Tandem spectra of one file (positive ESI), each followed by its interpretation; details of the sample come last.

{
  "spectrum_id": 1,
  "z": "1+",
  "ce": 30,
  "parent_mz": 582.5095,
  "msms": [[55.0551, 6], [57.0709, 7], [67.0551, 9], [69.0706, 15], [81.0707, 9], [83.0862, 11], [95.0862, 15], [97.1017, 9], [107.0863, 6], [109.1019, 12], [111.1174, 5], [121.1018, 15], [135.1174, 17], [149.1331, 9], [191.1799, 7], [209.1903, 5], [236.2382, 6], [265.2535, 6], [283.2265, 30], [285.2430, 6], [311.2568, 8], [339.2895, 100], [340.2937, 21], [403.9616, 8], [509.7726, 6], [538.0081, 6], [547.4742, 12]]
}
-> Lipid: DG 14:1_18:1 (C35H64O5, [M+NH4]+). Observed at 2124 s.

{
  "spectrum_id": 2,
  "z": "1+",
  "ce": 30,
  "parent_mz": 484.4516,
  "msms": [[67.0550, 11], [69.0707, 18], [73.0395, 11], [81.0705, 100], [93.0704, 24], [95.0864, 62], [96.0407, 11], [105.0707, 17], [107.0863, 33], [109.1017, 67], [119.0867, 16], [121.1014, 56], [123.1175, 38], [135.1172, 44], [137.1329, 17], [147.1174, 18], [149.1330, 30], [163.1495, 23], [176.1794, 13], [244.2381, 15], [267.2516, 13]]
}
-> Peaks explained: 109.1017 C8H13+, 95.0864 C7H11+, 81.0705 C6H9+. Composition C33H58NO+; not identified further. Class: Prenol lipids. Estimated probability 0.92. Observed at 2068 s.

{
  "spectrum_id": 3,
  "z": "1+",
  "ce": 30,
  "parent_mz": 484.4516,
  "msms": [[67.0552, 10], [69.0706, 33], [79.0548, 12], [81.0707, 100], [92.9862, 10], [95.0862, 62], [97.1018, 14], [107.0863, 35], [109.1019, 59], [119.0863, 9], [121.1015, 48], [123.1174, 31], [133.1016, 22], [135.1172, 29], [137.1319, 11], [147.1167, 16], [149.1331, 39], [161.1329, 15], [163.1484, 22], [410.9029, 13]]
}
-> Composition C33H58NO+; not identified further. Class: Prenol lipids. Estimated probability 0.92. Observed at 2026 s.

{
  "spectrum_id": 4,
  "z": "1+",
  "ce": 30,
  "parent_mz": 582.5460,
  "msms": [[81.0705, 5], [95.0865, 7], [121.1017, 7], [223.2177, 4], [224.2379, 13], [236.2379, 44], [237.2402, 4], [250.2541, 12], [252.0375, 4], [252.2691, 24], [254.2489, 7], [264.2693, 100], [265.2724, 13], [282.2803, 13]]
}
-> Composition C36H72NO4+; not identified further. Class: Sphingolipids. Estimated probability 0.98. Observed at 2138 s.

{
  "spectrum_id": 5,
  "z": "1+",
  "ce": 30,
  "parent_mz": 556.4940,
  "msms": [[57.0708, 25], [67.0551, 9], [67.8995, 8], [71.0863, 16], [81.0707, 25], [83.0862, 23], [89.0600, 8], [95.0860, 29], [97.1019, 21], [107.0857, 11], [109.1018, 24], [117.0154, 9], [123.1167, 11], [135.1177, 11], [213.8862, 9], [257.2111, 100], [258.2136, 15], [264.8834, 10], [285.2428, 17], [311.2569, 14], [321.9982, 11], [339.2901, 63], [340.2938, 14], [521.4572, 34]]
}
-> Fragments are those of a diacylglycerol. Mass fits DG 12:0_18:1, C33H62O5, as [M+NH4]+. Observed at 2072 s.

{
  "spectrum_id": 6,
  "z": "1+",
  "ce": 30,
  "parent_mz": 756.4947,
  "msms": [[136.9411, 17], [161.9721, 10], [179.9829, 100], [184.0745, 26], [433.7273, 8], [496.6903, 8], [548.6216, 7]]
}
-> [M+K]+ of PE 34:1, C39H76NO8P. This ion alone may not settle the call. Estimated probability 0.92. Observed at 2109 s.

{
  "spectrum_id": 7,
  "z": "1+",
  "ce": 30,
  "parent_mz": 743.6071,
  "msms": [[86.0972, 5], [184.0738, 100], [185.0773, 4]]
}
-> Fragments are those of a sphingomyelin. Mass fits SM 37:2;O2, C42H83N2O6P, as [M+H]+. Observed at 2085 s.

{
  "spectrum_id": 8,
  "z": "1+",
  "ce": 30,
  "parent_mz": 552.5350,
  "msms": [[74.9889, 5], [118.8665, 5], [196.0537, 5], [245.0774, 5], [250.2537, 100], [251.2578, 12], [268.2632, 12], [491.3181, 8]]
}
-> C35H70NO3+; most likely C35H69NO3 as [M+H]+. No structure assigned. Class: Sphingolipids. Estimated probability 0.93. Observed at 2129 s.

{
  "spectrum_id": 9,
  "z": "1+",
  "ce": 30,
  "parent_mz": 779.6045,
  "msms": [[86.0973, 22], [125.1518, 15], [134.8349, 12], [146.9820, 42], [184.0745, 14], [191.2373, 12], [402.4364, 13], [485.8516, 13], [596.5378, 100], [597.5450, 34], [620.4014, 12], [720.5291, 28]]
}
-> C43H85N2NaO6P+; most likely C43H85N2O6P as [M+Na]+. No structure assigned. Class: Sphingolipids. Estimated probability 0.93. Observed at 2147 s.

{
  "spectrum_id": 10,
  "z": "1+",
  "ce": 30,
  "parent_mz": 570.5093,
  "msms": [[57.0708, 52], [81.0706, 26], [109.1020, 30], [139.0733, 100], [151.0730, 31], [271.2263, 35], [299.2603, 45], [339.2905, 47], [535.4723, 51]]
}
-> DG 31:1, C34H64O5, [M+NH4]+; diacylglycerol by its class-specific fragments. Observed at 2129 s.

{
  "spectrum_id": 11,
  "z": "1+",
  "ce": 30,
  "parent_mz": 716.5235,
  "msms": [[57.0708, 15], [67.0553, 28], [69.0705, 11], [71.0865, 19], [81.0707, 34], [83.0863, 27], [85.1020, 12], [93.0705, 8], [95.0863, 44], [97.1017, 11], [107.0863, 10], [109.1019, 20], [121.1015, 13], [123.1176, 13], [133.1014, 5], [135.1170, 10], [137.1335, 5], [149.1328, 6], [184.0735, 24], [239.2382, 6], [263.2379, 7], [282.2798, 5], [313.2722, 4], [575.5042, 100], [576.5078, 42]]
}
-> Main product ions: 575.5042 C37H67O4+, 95.0863 C7H11+, 81.0707 C6H9+, 67.0553 C5H7+. Composition C39H75NO8P+; not identified further. Estimated probability 0.96. Observed at 2015 s.

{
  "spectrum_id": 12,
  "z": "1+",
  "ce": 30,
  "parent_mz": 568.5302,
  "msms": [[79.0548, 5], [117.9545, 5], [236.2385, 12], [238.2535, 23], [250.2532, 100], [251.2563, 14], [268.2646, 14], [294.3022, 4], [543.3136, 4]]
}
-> Main product ions: 268.2646 C17H34NO+, 250.2532 C17H32N+, 238.2535 C16H32N+, 236.2385 C16H30N+. C35H70NO4+; most likely C35H69NO4 as [M+H]+. No structure assigned. Class: Sphingolipids. Estimated probability 0.96. Observed at 2070 s.

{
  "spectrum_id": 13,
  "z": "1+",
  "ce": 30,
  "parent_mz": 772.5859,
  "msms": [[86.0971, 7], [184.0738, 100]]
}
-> Composition C43H83NO8P+; not identified further. Estimated probability 1.00. Observed at 2011 s.

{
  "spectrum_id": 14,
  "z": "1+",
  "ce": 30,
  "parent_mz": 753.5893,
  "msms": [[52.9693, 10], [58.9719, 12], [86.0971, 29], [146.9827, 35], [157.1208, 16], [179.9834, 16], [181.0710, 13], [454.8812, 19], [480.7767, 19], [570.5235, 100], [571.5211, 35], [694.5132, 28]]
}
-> Assigned ions: 570.5235 C36H69NNaO2+, 146.9827 C2H5NaO4P+. [M+Na]+ of SM 36:1;O2, C41H83N2O6P. Estimated probability 0.91. Observed at 2072 s.

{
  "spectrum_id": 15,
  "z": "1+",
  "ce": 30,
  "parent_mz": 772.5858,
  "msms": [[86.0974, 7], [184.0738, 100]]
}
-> Fragment formulas: 184.0738 C5H15NO4P+, 86.0974 C5H12N+. Composition C43H83NO8P+; not identified further. Class: Glycerophospholipids. Estimated probability 1.00. Observed at 2043 s.

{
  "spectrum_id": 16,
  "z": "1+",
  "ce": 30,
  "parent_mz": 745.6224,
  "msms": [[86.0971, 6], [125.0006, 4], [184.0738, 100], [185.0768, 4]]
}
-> Level 3: SM 37:1;O2 | C42H85N2O6P | [M+H]+. Observed at 2118 s.

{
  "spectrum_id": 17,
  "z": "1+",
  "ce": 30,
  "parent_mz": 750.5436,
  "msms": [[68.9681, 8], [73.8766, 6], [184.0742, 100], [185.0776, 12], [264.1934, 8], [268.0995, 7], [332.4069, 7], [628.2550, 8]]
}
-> Tentative composition C43H77NO7P+. Class: Glycerophospholipids. Estimated probability 0.81. Observed at 2129 s.

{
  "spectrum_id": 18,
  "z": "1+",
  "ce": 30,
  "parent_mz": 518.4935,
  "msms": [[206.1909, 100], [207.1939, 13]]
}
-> C34H64NO2+; most likely C34H65NO3 as [M+H-H2O]+. No structure assigned. Class: Fatty Acyls. Estimated probability 0.91. Observed at 2041 s.

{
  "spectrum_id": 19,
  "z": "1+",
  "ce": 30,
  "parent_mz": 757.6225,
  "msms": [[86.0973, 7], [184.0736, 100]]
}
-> SM 38:2;O2, C43H85N2O6P, [M+H]+; sphingomyelin by its class-specific fragments. Only the total of carbons and double bonds is known. Observed at 2144 s.

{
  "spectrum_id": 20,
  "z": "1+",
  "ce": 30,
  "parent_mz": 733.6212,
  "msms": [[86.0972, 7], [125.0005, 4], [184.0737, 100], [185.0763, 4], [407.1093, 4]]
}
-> Peaks explained: 184.0737 C5H15NO4P+, 125.0005 C2H6O4P+, 86.0972 C5H12N+. sphingomyelin; SM 36:0;O2; C41H85N2O6P; [M+H]+. Observed at 2118 s.

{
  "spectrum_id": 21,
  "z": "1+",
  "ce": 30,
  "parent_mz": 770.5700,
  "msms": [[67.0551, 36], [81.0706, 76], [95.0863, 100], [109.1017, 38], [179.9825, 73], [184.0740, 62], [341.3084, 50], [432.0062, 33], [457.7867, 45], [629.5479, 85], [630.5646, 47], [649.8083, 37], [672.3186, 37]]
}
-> Composition C43H81NO8P+; not identified further. Class: Glycerophospholipids. Estimated probability 0.98. Observed at 2152 s.

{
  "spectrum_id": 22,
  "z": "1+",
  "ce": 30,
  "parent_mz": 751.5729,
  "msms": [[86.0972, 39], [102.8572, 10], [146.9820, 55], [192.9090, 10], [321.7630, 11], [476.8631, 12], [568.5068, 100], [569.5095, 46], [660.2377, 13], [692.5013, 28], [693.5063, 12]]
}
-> C41H81N2NaO6P+; most likely C41H81N2O6P as [M+Na]+. No structure assigned. Estimated probability 0.95. Observed at 2026 s.

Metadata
Study organism: Reticulitermes speratus
Mass spectrometer: Q Exactive
Sample metadata: organism: Reticulitermes speratus; tissue: Worker midgut content; isolate: WMC_MT552
Repository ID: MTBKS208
